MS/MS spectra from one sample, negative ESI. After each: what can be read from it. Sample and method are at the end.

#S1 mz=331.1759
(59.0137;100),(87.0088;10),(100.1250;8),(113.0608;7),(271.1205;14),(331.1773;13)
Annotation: Composition C16H27O7-; not identified further. Eluted at 11.3 min. Collision energy 30.
Peak formulas, by exact mass: 59.0137 C2H3O2-; 87.0088 C3H3O3-; 113.0608 C6H9O2-; 331.1773 precursor

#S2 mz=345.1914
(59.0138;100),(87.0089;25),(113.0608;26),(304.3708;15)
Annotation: Composition C17H29O7-; not identified further. Eluted at 11.3 min. Collision energy 30.
Peak formulas, by exact mass: 59.0138 C2H3O2-; 87.0089 C3H3O3-; 113.0608 C6H9O2-

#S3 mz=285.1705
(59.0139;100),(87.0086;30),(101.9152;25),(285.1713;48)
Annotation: Composition C15H25O5-; not identified further. Eluted at 11.3 min. Collision energy 30.
Peak formulas, by exact mass: 59.0139 C2H3O2-; 87.0086 C3H3O3-; 285.1713 precursor

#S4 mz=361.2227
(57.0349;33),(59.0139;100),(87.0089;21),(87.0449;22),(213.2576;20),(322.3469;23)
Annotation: Composition C18H33O7-; not identified further. Eluted at 11.3 min. Collision energy 30.
Peak formulas, by exact mass: 57.0349 C3H5O-; 59.0139 C2H3O2-; 87.0089 C3H3O3-; 87.0449 C4H7O2-

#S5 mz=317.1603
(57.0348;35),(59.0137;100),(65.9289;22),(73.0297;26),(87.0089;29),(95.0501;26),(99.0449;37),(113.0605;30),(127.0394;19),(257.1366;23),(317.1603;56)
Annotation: Composition C15H25O7-; not identified further. Eluted at 11.3 min. Collision energy 30.
Peak formulas, by exact mass: 57.0348 C3H5O-; 59.0137 C2H3O2-; 73.0297 C3H5O2-; 87.0089 C3H3O3-; 95.0501 C6H7O-; 99.0449 C5H7O2-; 113.0605 C6H9O2-; 127.0394 C6H7O3-; 317.1603 precursor

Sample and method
Sample origin: Caenorhabditis elegans
Acquired on: Thermo Orbitrap ID-X Tribrid
Time: day 1 adult
Method: negative mode lipidomics, C18
Material: whole worms (day 1 adults)
Medium: NGM plates with OP50, 51 mM NaCl
Genotype: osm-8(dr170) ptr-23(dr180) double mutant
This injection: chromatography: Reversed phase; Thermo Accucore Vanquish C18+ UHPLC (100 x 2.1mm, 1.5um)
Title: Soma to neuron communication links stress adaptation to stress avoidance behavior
